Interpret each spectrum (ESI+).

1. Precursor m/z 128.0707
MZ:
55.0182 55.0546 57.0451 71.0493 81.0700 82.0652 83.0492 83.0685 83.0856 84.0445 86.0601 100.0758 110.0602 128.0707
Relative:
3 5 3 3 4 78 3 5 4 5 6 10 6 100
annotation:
- [C4H7+ (loss of C2H3NO2)] - [C4H7O+ (loss of C2H3NO)] - [C5H8N+ (loss of CH2O2)] - - - [C4H6NO+ (loss of C2H4O)] [C4H8NO+ (loss of C2H2O)] [C5H10NO+ (loss of CO)] [C6H8NO+ (loss of H2O)] [C6H10NO2+ (precursor)]
Result: Ion formula C6H10NO2+; adduct and structure open. Likely class: Carboxylic acids and derivatives. tR 3.3 min.

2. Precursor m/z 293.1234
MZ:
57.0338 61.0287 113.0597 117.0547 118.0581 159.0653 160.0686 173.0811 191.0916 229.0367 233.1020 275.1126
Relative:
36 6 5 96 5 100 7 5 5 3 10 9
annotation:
[C3H5O+] [C2H5O2+] [C6H9O2+] [C5H9O3+] - [C7H11O4+] - [C8H13O4+] [C8H15O5+] - [C10H17O6+ (loss of C2H4O2)] [C12H19O7+ (loss of H2O)]
Result: Ion C12H21O8+, likely [M+H]+ of C12H20O8; structure open. Likely class: Glycerolipids. tR 3.4 min.
Possible structures for C12H20O8 [M+H]+ (probability): 0.18 [3-(2,3-diacetyloxypropoxy)-2-hydroxypropyl] acetate, CC(=O)OCC(O)COCC(COC(C)=O)OC(C)=O; 0.15 CC(=O)OCC(COCC(CO)OC(C)=O)OC(C)=O; 0.10 [2-(2,3-diacetyloxypropoxy)-3-hydroxypropyl] acetate, CC(=O)OCC(CO)OCC(COC(C)=O)OC(C)=O; 0.57 not listed

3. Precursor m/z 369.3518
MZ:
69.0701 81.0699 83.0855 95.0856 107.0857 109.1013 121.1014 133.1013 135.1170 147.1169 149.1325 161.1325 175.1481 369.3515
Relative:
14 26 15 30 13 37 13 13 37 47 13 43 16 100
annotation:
[C5H9+] [C6H9+] [C6H11+] [C7H11+] [C8H11+] [C8H13+] [C9H13+] [C10H13+] [C10H15+] [C11H15+] [C11H17+] [C12H17+] [C13H19+] [C27H45+ (precursor)]
Result: Ion formula C27H45+; adduct and structure open. Likely class: Steroids and steroid derivatives. tR 3.1 min.

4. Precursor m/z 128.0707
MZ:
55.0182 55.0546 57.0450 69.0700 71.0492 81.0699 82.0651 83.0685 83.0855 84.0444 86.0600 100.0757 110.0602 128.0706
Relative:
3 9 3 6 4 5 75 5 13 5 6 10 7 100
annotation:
- [C4H7+ (loss of C2H3NO2)] - [C5H9+ (loss of CHNO2)] [C4H7O+ (loss of C2H3NO)] - [C5H8N+ (loss of CH2O2)] - - [C4H6NO+ (loss of C2H4O)] [C4H8NO+ (loss of C2H2O)] [C5H10NO+ (loss of CO)] [C6H8NO+ (loss of H2O)] [C6H10NO2+ (precursor)]
Result: Ion formula C6H10NO2+; adduct and structure open. tR 2.8 min.

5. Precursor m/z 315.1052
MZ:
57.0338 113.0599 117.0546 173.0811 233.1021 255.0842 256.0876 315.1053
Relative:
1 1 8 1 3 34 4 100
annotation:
- [C6H9O2+] [C5H9O3+] [C8H13O4+] [C10H17O6+ (loss of C2H3NaO2)] [C10H16NaO6+ (loss of C2H4O2)] - [C12H20NaO8+ (precursor)]
Result: Ion C12H20NaO8+, likely [M+Na]+ of C12H20O8; structure open. tR 3.5 min.
Possible structures for C12H20O8 [M+Na]+ (probability): 0.33 [3-(2,3-diacetyloxypropoxy)-2-hydroxypropyl] acetate, CC(=O)OCC(O)COCC(COC(C)=O)OC(C)=O; 0.16 CC(=O)OCC(COCC(CO)OC(C)=O)OC(C)=O; 0.09 [2-(2,3-diacetyloxypropoxy)-3-hydroxypropyl] acetate, CC(=O)OCC(CO)OCC(COC(C)=O)OC(C)=O; 0.03 [3-acetyloxy-2-(2-acetyloxy-1-methoxyethoxy)propyl] acetate, COC(COC(C)=O)OC(COC(C)=O)COC(C)=O; 0.39 not listed

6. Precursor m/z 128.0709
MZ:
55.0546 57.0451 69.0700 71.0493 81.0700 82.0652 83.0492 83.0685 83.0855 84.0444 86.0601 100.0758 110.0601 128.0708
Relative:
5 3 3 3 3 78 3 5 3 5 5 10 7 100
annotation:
[C4H7+ (loss of C2H3NO2)] - - [C4H7O+ (loss of C2H3NO)] - [C5H8N+ (loss of CH2O2)] - - - [C4H6NO+ (loss of C2H4O)] [C4H8NO+ (loss of C2H2O)] [C5H10NO+ (loss of CO)] [C6H8NO+ (loss of H2O)] [C6H10NO2+ (precursor)]
Result: Ion formula C6H10NO2+; adduct and structure open. Likely class: Carboxylic acids and derivatives. tR 3.6 min.

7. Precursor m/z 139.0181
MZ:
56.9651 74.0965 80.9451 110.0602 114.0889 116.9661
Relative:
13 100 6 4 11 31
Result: Unassigned. tR 2.8 min.

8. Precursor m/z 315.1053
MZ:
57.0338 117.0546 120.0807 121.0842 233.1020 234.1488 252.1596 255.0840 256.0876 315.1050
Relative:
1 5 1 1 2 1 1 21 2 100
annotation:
[C3H5O+] [C5H9O3+] - - [C10H17O6+ (loss of C2H3NaO2)] - - [C10H16NaO6+ (loss of C2H4O2)] - [C12H20NaO8+ (precursor)]
Result: Ion C12H20NaO8+, likely [M+Na]+ of C12H20O8; structure open. Likely class: Glycerolipids. tR 3.4 min.
Possible structures for C12H20O8 [M+Na]+ (probability): 0.23 [3-(2,3-diacetyloxypropoxy)-2-hydroxypropyl] acetate, CC(=O)OCC(O)COCC(COC(C)=O)OC(C)=O; 0.16 CC(=O)OCC(COCC(CO)OC(C)=O)OC(C)=O; 0.08 [2-(2,3-diacetyloxypropoxy)-3-hydroxypropyl] acetate, CC(=O)OCC(CO)OCC(COC(C)=O)OC(C)=O; 0.53 not listed

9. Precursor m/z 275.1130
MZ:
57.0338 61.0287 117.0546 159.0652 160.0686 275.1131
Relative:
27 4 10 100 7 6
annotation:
[C3H5O+] - [C5H9O3+] [C7H11O4+] - [C12H19O7+ (precursor)]
Result: Ion formula probably C12H19O7+. Possibly formed in the source. tR 3.5 min.

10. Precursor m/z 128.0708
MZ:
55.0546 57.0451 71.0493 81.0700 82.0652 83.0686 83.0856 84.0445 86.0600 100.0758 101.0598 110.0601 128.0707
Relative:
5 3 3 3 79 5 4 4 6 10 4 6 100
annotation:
[C4H7+ (loss of C2H3NO2)] - [C4H7O+ (loss of C2H3NO)] - [C5H8N+ (loss of CH2O2)] - - [C4H6NO+ (loss of C2H4O)] [C4H8NO+ (loss of C2H2O)] [C5H10NO+ (loss of CO)] [C5H9O2+ (loss of HCN)] [C6H8NO+ (loss of H2O)] [C6H10NO2+ (precursor)]
Result: Ion formula C6H10NO2+; adduct and structure open. Likely class: Carboxylic acids and derivatives. tR 3.5 min.

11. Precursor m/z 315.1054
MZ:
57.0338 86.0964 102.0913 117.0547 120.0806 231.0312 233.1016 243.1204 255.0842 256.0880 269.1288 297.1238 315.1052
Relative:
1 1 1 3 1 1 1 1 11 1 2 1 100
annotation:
[C3H5O+] - - [C5H9O3+] - - [C10H17O6+ (loss of C2H3NaO2)] [C10H20NaO5+ (loss of C2O3)] [C10H16NaO6+ (loss of C2H4O2)] - - - [C12H20NaO8+ (precursor)]
Result: Ion C12H20NaO8+, likely [M+Na]+ of C12H20O8; structure open. Likely class: Glycerolipids. tR 3.3 min.
Possible structures for C12H20O8 [M+Na]+ (probability): 0.23 [3-(2,3-diacetyloxypropoxy)-2-hydroxypropyl] acetate, CC(=O)OCC(O)COCC(COC(C)=O)OC(C)=O; 0.16 CC(=O)OCC(COCC(CO)OC(C)=O)OC(C)=O; 0.08 [2-(2,3-diacetyloxypropoxy)-3-hydroxypropyl] acetate, CC(=O)OCC(CO)OCC(COC(C)=O)OC(C)=O; 0.53 not listed

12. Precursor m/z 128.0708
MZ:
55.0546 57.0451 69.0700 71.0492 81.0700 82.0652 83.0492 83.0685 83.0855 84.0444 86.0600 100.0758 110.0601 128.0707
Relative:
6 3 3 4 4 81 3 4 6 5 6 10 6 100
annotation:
[C4H7+ (loss of C2H3NO2)] - - [C4H7O+ (loss of C2H3NO)] - [C5H8N+ (loss of CH2O2)] - - - [C4H6NO+ (loss of C2H4O)] [C4H8NO+ (loss of C2H2O)] [C5H10NO+ (loss of CO)] [C6H8NO+ (loss of H2O)] [C6H10NO2+ (precursor)]
Result: Ion formula C6H10NO2+; adduct and structure open. Likely class: Carboxylic acids and derivatives. tR 3.4 min.

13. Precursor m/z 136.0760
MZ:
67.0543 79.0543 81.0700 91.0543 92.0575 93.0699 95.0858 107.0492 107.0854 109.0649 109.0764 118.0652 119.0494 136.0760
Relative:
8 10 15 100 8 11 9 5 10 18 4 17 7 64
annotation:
[C5H7+ (loss of C3H3NO)] [C6H7+ (loss of C2H3NO)] [C6H9+ (loss of C2HNO)] [C7H7+ (loss of CH3NO)] - [C7H9+ (loss of HNCO)] - [C7H7O+ (loss of CH3N)] - [C7H9O+ (loss of HCN)] - [C8H8N+ (loss of H2O)] [C8H7O+ (loss of NH3)] [C8H10NO+ (precursor)]
Result: Ion formula C8H10NO+; adduct and structure open. tR 3.2 min.

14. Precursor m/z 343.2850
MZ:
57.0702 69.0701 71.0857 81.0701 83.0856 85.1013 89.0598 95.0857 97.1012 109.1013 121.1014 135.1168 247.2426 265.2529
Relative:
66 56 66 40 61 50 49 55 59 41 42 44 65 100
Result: Unknown. tR 3.0 min.

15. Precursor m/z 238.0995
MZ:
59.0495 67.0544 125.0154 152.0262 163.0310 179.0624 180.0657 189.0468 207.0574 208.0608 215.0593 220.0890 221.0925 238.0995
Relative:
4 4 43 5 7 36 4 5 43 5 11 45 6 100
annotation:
[C3H7O+] [C5H7+] [C7H6Cl+ chlorobenzyl] [C8H7ClN+ (loss of C5H10O)] [C10H8Cl+ (loss of C3H9NO)] [C11H12Cl+ (loss of C2H5NO)] - [C12H10Cl+ (loss of CH7NO)] [C12H12ClO+ (loss of CH5N)] - - [C13H15ClN+ (loss of H2O)] - [C13H17ClNO+ (precursor)]
Result: C13H16ClNO, seen as [M+H]+; assigned to Ketamine, CNC1(c2ccccc2Cl)CCCCC1=O. Likely class: Benzene and substituted derivatives. tR 3.2 min.
Possible structures for C13H16ClNO [M+H]+ (probability): 0.93 Ketamine, CNC1(c2ccccc2Cl)CCCCC1=O; 0.07 not listed

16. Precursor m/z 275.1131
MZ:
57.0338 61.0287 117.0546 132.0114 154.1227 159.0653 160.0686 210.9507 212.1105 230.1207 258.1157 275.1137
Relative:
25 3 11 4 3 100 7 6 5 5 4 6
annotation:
[C3H5O+] - [C5H9O3+] - - [C7H11O4+] - - - - - [C12H19O7+ (precursor)]
Result: Ion formula C12H19O7+; adduct and structure open. Possibly formed in the source. tR 3.4 min.

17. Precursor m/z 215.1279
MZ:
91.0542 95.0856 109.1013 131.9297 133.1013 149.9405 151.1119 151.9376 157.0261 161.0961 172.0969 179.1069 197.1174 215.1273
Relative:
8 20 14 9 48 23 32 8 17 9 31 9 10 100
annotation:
[C7H7+] [C7H11+] [C8H13+] - [C10H13+ (loss of CH6O4)] - [C10H15O+ (loss of CH2O2 + H2O)] - - [C11H13O+ (loss of 3 H2O)] - [C11H15O2+ (loss of 2 H2O)] [C11H17O3+ (loss of H2O)] [C11H19O4+ (precursor)]
Result: Ion C11H19O4+, likely [M+H]+ of C11H18O4; structure open. tR 3.5 min.

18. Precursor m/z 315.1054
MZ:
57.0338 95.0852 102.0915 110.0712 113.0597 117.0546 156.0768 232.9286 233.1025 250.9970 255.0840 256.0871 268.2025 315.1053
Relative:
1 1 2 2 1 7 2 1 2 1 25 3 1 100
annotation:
[C3H5O+] [C7H11+] - - - [C5H9O3+] - - [C10H17O6+ (loss of C2H3NaO2)] - [C10H16NaO6+ (loss of C2H4O2)] - - [C12H20NaO8+ (precursor)]
Result: Ion C12H20NaO8+, likely [M+Na]+ of C12H20O8; structure open. Likely class: Glycerolipids. tR 2.8 min.
Possible structures for C12H20O8 [M+Na]+ (probability): 0.30 [3-(2,3-diacetyloxypropoxy)-2-hydroxypropyl] acetate, CC(=O)OCC(O)COCC(COC(C)=O)OC(C)=O; 0.18 CC(=O)OCC(COCC(CO)OC(C)=O)OC(C)=O; 0.08 [2-(2,3-diacetyloxypropoxy)-3-hydroxypropyl] acetate, CC(=O)OCC(CO)OCC(COC(C)=O)OC(C)=O; 0.04 [3-acetyloxy-2-(2-acetyloxy-1-methoxyethoxy)propyl] acetate, COC(COC(C)=O)OC(COC(C)=O)COC(C)=O; 0.40 not listed

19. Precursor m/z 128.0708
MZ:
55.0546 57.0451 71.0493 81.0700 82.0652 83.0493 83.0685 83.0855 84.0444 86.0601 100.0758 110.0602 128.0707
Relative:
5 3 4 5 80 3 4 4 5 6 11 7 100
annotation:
[C4H7+ (loss of C2H3NO2)] - [C4H7O+ (loss of C2H3NO)] - [C5H8N+ (loss of CH2O2)] - - - [C4H6NO+ (loss of C2H4O)] [C4H8NO+ (loss of C2H2O)] [C5H10NO+ (loss of CO)] [C6H8NO+ (loss of H2O)] [C6H10NO2+ (precursor)]
Result: Ion formula C6H10NO2+; adduct and structure open. Likely class: Carboxylic acids and derivatives. tR 3.2 min.

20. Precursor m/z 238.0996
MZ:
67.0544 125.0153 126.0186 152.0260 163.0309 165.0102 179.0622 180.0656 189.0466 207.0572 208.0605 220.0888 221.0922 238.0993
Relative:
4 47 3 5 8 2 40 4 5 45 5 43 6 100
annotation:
[C5H7+] [C7H6Cl+ chlorobenzyl] - [C8H7ClN+ (loss of C5H10O)] [C10H8Cl+ (loss of C3H9NO)] - [C11H12Cl+ (loss of C2H5NO)] - [C12H10Cl+ (loss of CH7NO)] [C12H12ClO+ (loss of CH5N)] - [C13H15ClN+ (loss of H2O)] - [C13H17ClNO+ (precursor)]
Result: C13H16ClNO, seen as [M+H]+; assigned to Ketamine, CNC1(c2ccccc2Cl)CCCCC1=O. Likely class: Benzene and substituted derivatives. tR 3.1 min.
Possible structures for C13H16ClNO [M+H]+ (probability): 0.95 Ketamine, CNC1(c2ccccc2Cl)CCCCC1=O; 0.05 not listed

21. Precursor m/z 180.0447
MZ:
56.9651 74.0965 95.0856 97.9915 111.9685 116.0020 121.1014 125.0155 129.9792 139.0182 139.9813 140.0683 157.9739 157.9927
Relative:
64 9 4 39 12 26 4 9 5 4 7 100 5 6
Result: No annotation. tR 3.2 min.

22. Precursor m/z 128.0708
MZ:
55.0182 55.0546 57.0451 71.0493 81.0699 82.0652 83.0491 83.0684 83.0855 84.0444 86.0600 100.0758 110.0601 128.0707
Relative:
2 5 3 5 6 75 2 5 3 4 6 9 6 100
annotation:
- [C4H7+ (loss of C2H3NO2)] - [C4H7O+ (loss of C2H3NO)] - [C5H8N+ (loss of CH2O2)] - - - [C4H6NO+ (loss of C2H4O)] [C4H8NO+ (loss of C2H2O)] [C5H10NO+ (loss of CO)] [C6H8NO+ (loss of H2O)] [C6H10NO2+ (precursor)]
Result: Ion formula C6H10NO2+; adduct and structure open. tR 2.9 min.

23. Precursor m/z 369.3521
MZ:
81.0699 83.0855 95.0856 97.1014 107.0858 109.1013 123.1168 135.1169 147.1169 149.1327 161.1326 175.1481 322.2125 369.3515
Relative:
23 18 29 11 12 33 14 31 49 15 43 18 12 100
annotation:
[C6H9+] [C6H11+] [C7H11+] [C7H13+] [C8H11+] [C8H13+] [C9H15+] [C10H15+] [C11H15+] [C11H17+] [C12H17+] [C13H19+] - [C27H45+ (precursor)]
Result: Ion formula C27H45+; adduct and structure open. Likely class: Steroids and steroid derivatives. tR 2.9 min.

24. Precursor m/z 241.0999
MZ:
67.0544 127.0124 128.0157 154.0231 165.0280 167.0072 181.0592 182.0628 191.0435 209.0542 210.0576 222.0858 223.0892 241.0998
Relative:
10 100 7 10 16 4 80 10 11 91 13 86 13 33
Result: No confident match or formula. tR 3.1 min.

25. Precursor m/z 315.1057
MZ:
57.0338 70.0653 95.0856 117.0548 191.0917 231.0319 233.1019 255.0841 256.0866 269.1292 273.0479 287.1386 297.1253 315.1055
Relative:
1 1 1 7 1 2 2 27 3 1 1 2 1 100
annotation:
[C3H5O+] - [C7H11+] [C5H9O3+] - - [C10H17O6+ (loss of C2H3NaO2)] [C10H16NaO6+ (loss of C2H4O2)] - - - - - [C12H20NaO8+ (precursor)]
Result: Ion C12H20NaO8+, likely [M+Na]+ of C12H20O8; structure open. Likely class: Glycerolipids. tR 3.2 min.
Possible structures for C12H20O8 [M+Na]+ (probability): 0.33 [3-(2,3-diacetyloxypropoxy)-2-hydroxypropyl] acetate, CC(=O)OCC(O)COCC(COC(C)=O)OC(C)=O; 0.16 CC(=O)OCC(COCC(CO)OC(C)=O)OC(C)=O; 0.09 [2-(2,3-diacetyloxypropoxy)-3-hydroxypropyl] acetate, CC(=O)OCC(CO)OCC(COC(C)=O)OC(C)=O; 0.03 [3-acetyloxy-2-(2-acetyloxy-1-methoxyethoxy)propyl] acetate, COC(COC(C)=O)OC(COC(C)=O)COC(C)=O; 0.39 not listed

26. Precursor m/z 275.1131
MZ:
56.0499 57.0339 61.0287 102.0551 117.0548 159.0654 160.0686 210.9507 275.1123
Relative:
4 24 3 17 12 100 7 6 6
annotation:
- [C3H5O+] - - [C5H9O3+] [C7H11O4+] - - [C12H19O7+ (precursor)]
Result: Ion formula C12H19O7+; adduct and structure open. Possibly formed in the source. tR 3.3 min.

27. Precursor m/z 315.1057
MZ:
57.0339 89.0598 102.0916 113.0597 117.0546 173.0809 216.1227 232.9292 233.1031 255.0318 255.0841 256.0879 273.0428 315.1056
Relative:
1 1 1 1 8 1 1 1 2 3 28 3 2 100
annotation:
[C3H5O+] - - - [C5H9O3+] - - - [C10H17O6+ (loss of C2H3NaO2)] - [C10H16NaO6+ (loss of C2H4O2)] - - [C12H20NaO8+ (precursor)]
Result: Ion C12H20NaO8+, likely [M+Na]+ of C12H20O8; structure open. Likely class: Glycerolipids. tR 2.9 min.
Possible structures for C12H20O8 [M+Na]+ (probability): 0.30 [3-(2,3-diacetyloxypropoxy)-2-hydroxypropyl] acetate, CC(=O)OCC(O)COCC(COC(C)=O)OC(C)=O; 0.18 CC(=O)OCC(COCC(CO)OC(C)=O)OC(C)=O; 0.08 [2-(2,3-diacetyloxypropoxy)-3-hydroxypropyl] acetate, CC(=O)OCC(CO)OCC(COC(C)=O)OC(C)=O; 0.04 [3-acetyloxy-2-(2-acetyloxy-1-methoxyethoxy)propyl] acetate, COC(COC(C)=O)OC(COC(C)=O)COC(C)=O; 0.40 not listed

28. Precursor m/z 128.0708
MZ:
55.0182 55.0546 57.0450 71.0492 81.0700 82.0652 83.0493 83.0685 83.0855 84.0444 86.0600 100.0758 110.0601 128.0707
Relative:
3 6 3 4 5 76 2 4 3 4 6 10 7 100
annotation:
- [C4H7+ (loss of C2H3NO2)] - [C4H7O+ (loss of C2H3NO)] - [C5H8N+ (loss of CH2O2)] - - - [C4H6NO+ (loss of C2H4O)] [C4H8NO+ (loss of C2H2O)] [C5H10NO+ (loss of CO)] [C6H8NO+ (loss of H2O)] [C6H10NO2+ (precursor)]
Result: Ion formula C6H10NO2+; adduct and structure open. Likely class: Carboxylic acids and derivatives. tR 3.1 min.

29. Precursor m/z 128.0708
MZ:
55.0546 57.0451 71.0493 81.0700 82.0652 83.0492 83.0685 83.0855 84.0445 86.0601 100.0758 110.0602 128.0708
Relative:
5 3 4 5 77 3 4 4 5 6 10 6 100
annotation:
[C4H7+ (loss of C2H3NO2)] - [C4H7O+ (loss of C2H3NO)] - [C5H8N+ (loss of CH2O2)] - - - [C4H6NO+ (loss of C2H4O)] [C4H8NO+ (loss of C2H2O)] [C5H10NO+ (loss of CO)] [C6H8NO+ (loss of H2O)] [C6H10NO2+ (precursor)]
Result: Ion formula C6H10NO2+; adduct and structure open. tR 3.0 min.

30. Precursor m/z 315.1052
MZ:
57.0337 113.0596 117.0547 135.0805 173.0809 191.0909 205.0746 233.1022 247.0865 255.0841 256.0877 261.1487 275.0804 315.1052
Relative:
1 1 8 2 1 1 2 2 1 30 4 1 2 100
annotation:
- - [C5H9O3+] [C9H11O+] - - - [C10H17O6+ (loss of C2H3NaO2)] - [C10H16NaO6+ (loss of C2H4O2)] - - - [C12H20NaO8+ (precursor)]
Result: Ion C12H20NaO8+, likely [M+Na]+ of C12H20O8; structure open. Likely class: Glycerolipids. tR 3.6 min.
Possible structures for C12H20O8 [M+Na]+ (probability): 0.33 [3-(2,3-diacetyloxypropoxy)-2-hydroxypropyl] acetate, CC(=O)OCC(O)COCC(COC(C)=O)OC(C)=O; 0.16 CC(=O)OCC(COCC(CO)OC(C)=O)OC(C)=O; 0.09 [2-(2,3-diacetyloxypropoxy)-3-hydroxypropyl] acetate, CC(=O)OCC(CO)OCC(COC(C)=O)OC(C)=O; 0.03 [3-acetyloxy-2-(2-acetyloxy-1-methoxyethoxy)propyl] acetate, COC(COC(C)=O)OC(COC(C)=O)COC(C)=O; 0.39 not listed

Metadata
Organism: Baboon
MS platform: Q Exactive
Preparation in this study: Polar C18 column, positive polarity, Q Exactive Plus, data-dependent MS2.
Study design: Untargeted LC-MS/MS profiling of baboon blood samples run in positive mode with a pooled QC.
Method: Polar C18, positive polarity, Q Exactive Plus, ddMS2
Material: blood
Title: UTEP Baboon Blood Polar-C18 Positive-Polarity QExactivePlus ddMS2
